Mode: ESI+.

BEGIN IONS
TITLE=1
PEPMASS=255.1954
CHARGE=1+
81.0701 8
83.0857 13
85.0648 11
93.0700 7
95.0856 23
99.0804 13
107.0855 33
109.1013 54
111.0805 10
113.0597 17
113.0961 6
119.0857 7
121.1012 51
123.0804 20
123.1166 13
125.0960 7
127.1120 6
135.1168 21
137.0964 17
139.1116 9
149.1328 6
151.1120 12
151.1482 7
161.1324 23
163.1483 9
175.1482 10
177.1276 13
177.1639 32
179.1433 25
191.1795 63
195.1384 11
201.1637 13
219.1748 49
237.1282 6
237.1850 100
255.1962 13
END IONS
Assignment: Composition C15H27O3+; not identified further. Estimated probability 1.00. Observed at 273 s.
Peak formulas, by exact mass: 81.0701 C6H9+; 83.0857 C6H11+; 85.0648 C5H9O+; 93.0700 C7H9+; 95.0856 C7H11+; 99.0804 C6H11O+; 107.0855 C8H11+; 109.1013 C8H13+; 111.0805 C7H11O+; 113.0597 C6H9O2+; 113.0961 C7H13O+; 119.0857 C9H11+; 121.1012 C9H13+; 123.0804 C8H11O+; 123.1166 C9H15+; 125.0960 C8H13O+; 127.1120 C8H15O+; 135.1168 C10H15+; 137.0964 C9H13O+; 139.1116 C9H15O+; 149.1328 C11H17+; 151.1120 C10H15O+; 151.1482 C11H19+; 161.1324 C12H17+ (C3H10O3 lost); 163.1483 C12H19+ (C3H8O3 lost); 175.1482 C13H19+ (C2H8O3 lost); 177.1276 C12H17O+ (C3H10O2 lost); 177.1639 C13H21+ (C2H6O3 lost); 179.1433 C12H19O+ (C3H8O2 lost); 191.1795 C14H23+ (CH2O2 + H2O lost); 195.1384 C12H19O2+ (C3H8O lost); 201.1637 C15H21+ (3 H2O lost); 219.1748 C15H23O+ (2 H2O lost); 237.1850 C15H25O2+ (H2O lost); 255.1962 C15H27O3+ precursor

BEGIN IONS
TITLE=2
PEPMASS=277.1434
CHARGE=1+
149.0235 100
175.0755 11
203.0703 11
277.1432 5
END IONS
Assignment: Composition C16H21O4+; not identified further. Estimated probability 1.00. Observed at 274 s.
Peak formulas, by exact mass: 149.0235 C8H5O3+; 175.0755 C11H11O2+; 203.0703 C12H11O3+ (C4H10O lost); 277.1432 C16H21O4+ precursor

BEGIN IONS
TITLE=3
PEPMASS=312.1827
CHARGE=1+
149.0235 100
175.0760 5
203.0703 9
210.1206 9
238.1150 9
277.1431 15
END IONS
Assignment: C16H26NO5+; most likely C16H22O5 as [M+NH4]+. No structure assigned. Estimated probability 0.97. Observed at 276 s.
Peak formulas, by exact mass: 149.0235 C8H5O3+; 277.1431 C16H21O4+ (H2O + NH3 lost)

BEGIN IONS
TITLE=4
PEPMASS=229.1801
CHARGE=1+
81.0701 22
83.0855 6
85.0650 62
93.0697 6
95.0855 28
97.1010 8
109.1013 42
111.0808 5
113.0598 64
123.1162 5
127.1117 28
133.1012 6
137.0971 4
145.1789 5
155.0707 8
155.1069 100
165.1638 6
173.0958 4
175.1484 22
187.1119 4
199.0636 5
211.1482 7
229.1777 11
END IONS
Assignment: C13H25O3+; most likely C13H24O3 as [M+H]+. No structure assigned. Estimated probability 0.95. Observed at 278 s.
Peak formulas, by exact mass: 81.0701 C6H9+; 83.0855 C6H11+; 85.0650 C5H9O+; 93.0697 C7H9+; 95.0855 C7H11+; 97.1010 C7H13+; 109.1013 C8H13+; 111.0808 C7H11O+; 113.0598 C6H9O2+; 123.1162 C9H15+; 127.1117 C8H15O+; 133.1012 C10H13+ (C3H12O3 lost); 155.1069 C9H15O2+ (C4H10O lost); 165.1638 C12H21+ (CH2O2 + H2O lost); 175.1484 C13H19+ (3 H2O lost); 229.1777 C13H25O3+ precursor

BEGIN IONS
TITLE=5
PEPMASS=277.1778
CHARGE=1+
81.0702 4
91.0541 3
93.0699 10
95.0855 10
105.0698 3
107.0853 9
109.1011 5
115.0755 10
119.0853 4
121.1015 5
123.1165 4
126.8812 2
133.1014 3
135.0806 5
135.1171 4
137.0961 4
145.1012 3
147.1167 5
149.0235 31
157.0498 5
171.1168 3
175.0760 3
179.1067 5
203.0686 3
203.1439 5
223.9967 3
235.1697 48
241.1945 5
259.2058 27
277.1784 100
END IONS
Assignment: Composition C15H26NaO3+; not identified further. This ion alone may not settle the call. Estimated probability 0.93. Observed at 279 s.
Peak formulas, by exact mass: 81.0702 C6H9+; 91.0541 C7H7+; 93.0699 C7H9+; 95.0855 C7H11+; 105.0698 C8H9+; 107.0853 C8H11+; 109.1011 C8H13+; 115.0755 C6H11O2+; 119.0853 C9H11+; 121.1015 C9H13+; 123.1165 C9H15+; 133.1014 C10H13+; 135.0806 C9H11O+; 135.1171 C10H15+; 137.0961 C9H13O+; 145.1012 C11H13+; 147.1167 C11H15+; 171.1168 C13H15+; 179.1067 C11H15O2+ (C4H11NaO lost); 203.1439 C14H19O+ (CH7NaO2 lost); 235.1697 C15H23O2+ (H3NaO lost); 277.1784 C15H26NaO3+ precursor

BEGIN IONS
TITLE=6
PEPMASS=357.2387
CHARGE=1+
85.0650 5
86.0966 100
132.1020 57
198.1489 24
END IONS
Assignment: C18H33N2O5+; most likely C18H32N2O5 as [M+H]+. No structure assigned. Estimated probability 0.99. Observed at 280 s.
Peak formulas, by exact mass: 85.0650 C5H9O+; 86.0966 C5H12N+; 132.1020 C6H14NO2+; 198.1489 C11H20NO2+

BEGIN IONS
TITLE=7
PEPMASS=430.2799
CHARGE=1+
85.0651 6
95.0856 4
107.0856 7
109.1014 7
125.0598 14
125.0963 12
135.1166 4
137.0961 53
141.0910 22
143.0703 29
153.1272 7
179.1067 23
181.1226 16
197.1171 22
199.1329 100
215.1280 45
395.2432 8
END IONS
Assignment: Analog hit: 2-[5-[2-[2-[5-(2-oxopropyl)oxolan-2-yl]propanoyloxy]butyl]oxolan-2-yl]propanoic acid | CCC(CC1CCC(C(C)C(=O)O)O1)OC(=O)C(C)C1CCC(CC(C)=O)O1 | [M+NH4]+ | delta +14.0157 | +CH2. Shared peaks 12, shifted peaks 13. Likely C22H36O7, observed as [M+NH4]+. Reads as one more CH2 (methylated form or homolog). The scaffold is a hypothesis. Observed at 280 s.
Peak formulas, by exact mass: 85.0651 C5H9O+; 95.0856 C7H11+; 107.0856 C8H11+; 109.1014 C8H13+; 125.0598 C7H9O2+; 125.0963 C8H13O+; 135.1166 C10H15+; 137.0961 C9H13O+; 141.0910 C8H13O2+; 143.0703 C7H11O3+; 153.1272 C10H17O+; 179.1067 C11H15O2+; 181.1226 C11H17O2+; 197.1171 C11H17O3+; 199.1329 C11H19O3+; 215.1280 C11H19O4+; 395.2432 C22H35O6+ (H2O + NH3 lost)

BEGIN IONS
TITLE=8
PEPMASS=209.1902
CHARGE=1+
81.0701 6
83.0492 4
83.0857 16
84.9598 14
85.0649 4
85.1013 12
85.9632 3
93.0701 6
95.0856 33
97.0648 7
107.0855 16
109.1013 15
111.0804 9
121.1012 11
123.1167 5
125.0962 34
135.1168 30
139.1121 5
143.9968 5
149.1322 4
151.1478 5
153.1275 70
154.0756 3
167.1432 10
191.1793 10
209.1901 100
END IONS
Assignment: Composition C14H25O+; not identified further. Estimated probability 1.00. Observed at 280 s.
Peak formulas, by exact mass: 81.0701 C6H9+; 83.0492 C5H7O+; 83.0857 C6H11+; 85.0649 C5H9O+; 85.1013 C6H13+; 93.0701 C7H9+; 95.0856 C7H11+; 97.0648 C6H9O+; 107.0855 C8H11+; 109.1013 C8H13+; 111.0804 C7H11O+ (C7H14 lost); 121.1012 C9H13+ (C5H12O lost); 123.1167 C9H15+ (C5H10O lost); 125.0962 C8H13O+ (C6H12 lost); 135.1168 C10H15+ (C4H10O lost); 139.1121 C9H15O+ (C5H10 lost); 149.1322 C11H17+ (C3H8O lost); 151.1478 C11H19+ (C3H6O lost); 153.1275 C10H17O+ (C4H8 lost); 167.1432 C11H19O+ (C3H6 lost); 191.1793 C14H23+ (H2O lost); 209.1901 C14H25O+ precursor
Structure candidates for C14H26O2 [M+H-H2O]+, most likely first: 2,4,7,9-Tetramethyl-5-decyne-4,7-diol, CC(C)CC(C)(O)C#CC(C)(O)CC(C)C: 30%; none of these: 70%

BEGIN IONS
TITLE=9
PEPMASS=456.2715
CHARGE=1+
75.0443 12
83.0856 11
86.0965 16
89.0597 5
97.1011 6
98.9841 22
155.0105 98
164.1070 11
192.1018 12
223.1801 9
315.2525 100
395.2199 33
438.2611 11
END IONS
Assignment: C20H43NO8P+; most likely C20H42NO8P as [M+H]+. No structure assigned. Estimated probability 0.97. Observed at 280 s.
Peak formulas, by exact mass: 75.0443 C3H7O2+; 83.0856 C6H11+; 86.0965 C5H12N+; 89.0597 C4H9O2+; 97.1011 C7H13+; 98.9841 H4O4P+; 155.0105 C3H8O5P+; 164.1070 C10H14NO+; 192.1018 C11H14NO2+; 315.2525 C18H35O4+; 395.2199 C18H36O7P+ (C2H7NO lost); 438.2611 C20H41NO7P+ (H2O lost)

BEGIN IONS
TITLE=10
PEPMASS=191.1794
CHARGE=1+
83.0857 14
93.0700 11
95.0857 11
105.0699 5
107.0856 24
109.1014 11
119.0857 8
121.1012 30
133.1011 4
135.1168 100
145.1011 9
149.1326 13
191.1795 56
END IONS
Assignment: Composition C14H23+; not identified further. Estimated probability 1.00. Observed at 281 s.
Peak formulas, by exact mass: 83.0857 C6H11+; 93.0700 C7H9+ (C7H14 lost); 95.0857 C7H11+ (C7H12 lost); 105.0699 C8H9+ (C6H14 lost); 107.0856 C8H11+ (C6H12 lost); 109.1014 C8H13+ (C6H10 lost); 119.0857 C9H11+ (C5H12 lost); 121.1012 C9H13+ (C5H10 lost); 133.1011 C10H13+ (C4H10 lost); 135.1168 C10H15+ (C4H8 lost); 149.1326 C11H17+ (C3H6 lost); 191.1795 C14H23+ precursor

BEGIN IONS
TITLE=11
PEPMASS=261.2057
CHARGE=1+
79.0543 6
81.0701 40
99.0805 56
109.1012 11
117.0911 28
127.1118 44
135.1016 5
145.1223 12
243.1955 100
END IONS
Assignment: C14H29O4+; most likely C14H28O4 as [M+H]+. No structure assigned. Estimated probability 1.00. Observed at 282 s.
Peak formulas, by exact mass: 79.0543 C6H7+; 81.0701 C6H9+; 99.0805 C6H11O+; 109.1012 C8H13+; 117.0911 C6H13O2+; 127.1118 C8H15O+; 135.1016 C6H15O3+; 145.1223 C8H17O2+; 243.1955 C14H27O3+ (H2O lost)

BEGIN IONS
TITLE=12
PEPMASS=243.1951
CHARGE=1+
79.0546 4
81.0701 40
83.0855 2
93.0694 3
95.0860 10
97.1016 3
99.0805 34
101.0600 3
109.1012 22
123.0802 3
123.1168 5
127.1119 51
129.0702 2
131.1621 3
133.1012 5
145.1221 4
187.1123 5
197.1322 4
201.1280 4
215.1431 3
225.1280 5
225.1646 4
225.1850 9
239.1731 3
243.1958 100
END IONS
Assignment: Composition C14H27O3+; not identified further. Estimated probability 1.00. Observed at 282 s.
Peak formulas, by exact mass: 79.0546 C6H7+; 81.0701 C6H9+; 83.0855 C6H11+; 93.0694 C7H9+; 95.0860 C7H11+; 97.1016 C7H13+; 99.0805 C6H11O+; 101.0600 C5H9O2+; 109.1012 C8H13+; 123.0802 C8H11O+; 123.1168 C9H15+; 127.1119 C8H15O+; 133.1012 C10H13+; 145.1221 C8H17O2+ (C6H10O lost); 225.1850 C14H25O2+ (H2O lost); 243.1958 C14H27O3+ precursor

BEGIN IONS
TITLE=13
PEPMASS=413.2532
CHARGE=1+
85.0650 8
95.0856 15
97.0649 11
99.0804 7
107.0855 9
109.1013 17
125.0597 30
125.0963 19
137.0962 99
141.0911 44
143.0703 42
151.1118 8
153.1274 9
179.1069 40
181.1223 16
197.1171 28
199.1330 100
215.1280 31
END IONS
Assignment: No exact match. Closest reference: 2-[5-[2-[2-[5-(2-oxopropyl)oxolan-2-yl]propanoyloxy]butyl]oxolan-2-yl]propanoic acid, CCC(CC1CCC(C(C)C(=O)O)O1)OC(=O)C(C)C1CCC(CC(C)=O)O1 ([M+H]+ 399.2377), shifted by +14.0157 (+CH2). (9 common, 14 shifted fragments) So [M+H]+ of C22H36O7. Suggests one more CH2 (methylated form or homolog). The formula is firmer than the structure. Observed at 283 s.
Peak formulas, by exact mass: 85.0650 C5H9O+; 95.0856 C7H11+; 97.0649 C6H9O+; 99.0804 C6H11O+; 107.0855 C8H11+; 109.1013 C8H13+; 125.0597 C7H9O2+; 125.0963 C8H13O+; 137.0962 C9H13O+; 141.0911 C8H13O2+; 143.0703 C7H11O3+; 151.1118 C10H15O+; 153.1274 C10H17O+; 179.1069 C11H15O2+; 181.1223 C11H17O2+; 197.1171 C11H17O3+; 199.1330 C11H19O3+; 215.1280 C11H19O4+

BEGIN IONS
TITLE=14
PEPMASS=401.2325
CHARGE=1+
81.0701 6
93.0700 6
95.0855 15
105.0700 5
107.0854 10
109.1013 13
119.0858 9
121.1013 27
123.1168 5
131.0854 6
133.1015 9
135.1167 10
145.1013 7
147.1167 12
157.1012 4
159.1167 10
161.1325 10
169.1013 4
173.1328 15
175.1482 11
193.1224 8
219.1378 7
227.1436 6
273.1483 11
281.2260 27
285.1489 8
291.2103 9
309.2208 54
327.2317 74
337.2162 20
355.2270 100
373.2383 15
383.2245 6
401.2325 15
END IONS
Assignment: Composition C24H33O5+; not identified further. Estimated probability 1.00. Observed at 283 s.
Peak formulas, by exact mass: 81.0701 C6H9+; 93.0700 C7H9+; 95.0855 C7H11+; 105.0700 C8H9+; 107.0854 C8H11+; 109.1013 C8H13+; 119.0858 C9H11+; 121.1013 C9H13+; 123.1168 C9H15+; 131.0854 C10H11+; 133.1015 C10H13+; 135.1167 C10H15+; 145.1013 C11H13+; 147.1167 C11H15+; 157.1012 C12H13+; 159.1167 C12H15+; 161.1325 C12H17+; 169.1013 C13H13+; 173.1328 C13H17+; 175.1482 C13H19+; 193.1224 C12H17O2+; 219.1378 C14H19O2+; 227.1436 C16H19O+; 273.1483 C17H21O3+; 281.2260 C21H29+; 285.1489 C18H21O3+; 291.2103 C22H27+; 309.2208 C22H29O+ (C2H4O4 lost); 327.2317 C22H31O2+ (C2H2O3 lost); 337.2162 C23H29O2+ (CH2O2 + H2O lost); 355.2270 C23H31O3+ (CH2O2 lost); 373.2383 C23H33O4+ (CO lost); 401.2325 C24H33O5+ precursor

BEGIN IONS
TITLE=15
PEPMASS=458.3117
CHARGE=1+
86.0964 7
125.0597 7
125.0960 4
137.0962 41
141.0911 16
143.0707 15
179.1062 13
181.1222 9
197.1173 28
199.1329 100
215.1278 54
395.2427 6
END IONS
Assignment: C24H44NO7+; most likely C24H40O7 as [M+NH4]+. No structure assigned. Estimated probability 0.93. Observed at 284 s.
Peak formulas, by exact mass: 125.0597 C7H9O2+; 125.0960 C8H13O+; 137.0962 C9H13O+; 141.0911 C8H13O2+; 143.0707 C7H11O3+; 179.1062 C11H15O2+; 181.1222 C11H17O2+; 197.1173 C11H17O3+; 199.1329 C11H19O3+; 215.1278 C11H19O4+; 395.2427 C22H35O6+ (C2H9NO lost)
Structure candidates for C24H40O7 [M+NH4]+, most likely first: CCOC(=O)C(C)C1CCC(CC(CC)OC(=O)C(C)C2CCC(CC(=O)CC)O2)O1 (in silico): 13%; none of these: 87%

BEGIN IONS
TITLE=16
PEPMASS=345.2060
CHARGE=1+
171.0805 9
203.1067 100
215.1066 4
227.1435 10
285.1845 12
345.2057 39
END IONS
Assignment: C21H29O4+; most likely C21H28O4 as [M+H]+. No structure assigned. Likely class: Prenol lipids. Estimated probability 0.99. Observed at 284 s.
Peak formulas, by exact mass: 171.0805 C12H11O+; 203.1067 C13H15O2+; 215.1066 C14H15O2+; 227.1435 C16H19O+; 285.1845 C19H25O2+ (C2H4O2 lost); 345.2057 C21H29O4+ precursor
Structure candidates for C21H28O4 [M+H]+, most likely first: Methyl 15-hydroxy-7-oxodehydroabietate, COC(=O)C1(C)CCCC2(C)c3ccc(C(C)(C)O)cc3C(=O)CC12: 38%; COC(=O)C1(C)CCCC2(C)c3cc(OC)c(C(C)=O)cc3CCC12: 27%; COC(=O)C1(C)CCCC2(C)c3cc(O)c(C(C)C)cc3C(=O)CC12: 5%; none of these: 30%

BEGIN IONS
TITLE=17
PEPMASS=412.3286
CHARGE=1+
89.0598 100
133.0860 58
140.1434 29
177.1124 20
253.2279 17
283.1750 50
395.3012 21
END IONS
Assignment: Composition C20H46NO7+; not identified further. Estimated probability 0.99. Observed at 285 s.
Peak formulas, by exact mass: 89.0598 C4H9O2+; 133.0860 C6H13O3+; 177.1124 C8H17O4+; 283.1750 C12H27O7+; 395.3012 C20H43O7+ (NH3 lost)

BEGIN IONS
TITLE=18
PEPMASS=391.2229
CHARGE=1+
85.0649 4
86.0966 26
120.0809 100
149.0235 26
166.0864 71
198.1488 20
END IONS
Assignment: C21H31N2O5+; most likely C21H30N2O5 as [M+H]+. No structure assigned. Estimated probability 0.97. Observed at 286 s.
Peak formulas, by exact mass: 85.0649 C5H9O+; 86.0966 C5H12N+; 120.0809 C8H10N+; 149.0235 C8H5O3+; 166.0864 C9H12NO2+; 198.1488 C11H20NO2+
Structure candidates for C21H30N2O5 [M+H]+, most likely first: CC(C)CC(=O)C(=O)NC(CC(C)C)C(=O)NC(Cc1ccccc1)C(=O)O (in silico): 9%; CCC(C)C(=O)C(=O)NC(CC(C)C)C(=O)NC(Cc1ccccc1)C(=O)O (in silico): 3%; none of these: 88%

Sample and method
Species: Amycolatopsis
MS platform: Q-Exactive
Study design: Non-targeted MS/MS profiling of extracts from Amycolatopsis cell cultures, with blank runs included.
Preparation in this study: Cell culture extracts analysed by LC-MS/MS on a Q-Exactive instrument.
Method: Q-Exactive LC-MS/MS
Material: cell culture extract
Study: Amycolatopsis Extracts
Keywords: Amycolatopsis, LC-MS/MS, extracts
Repository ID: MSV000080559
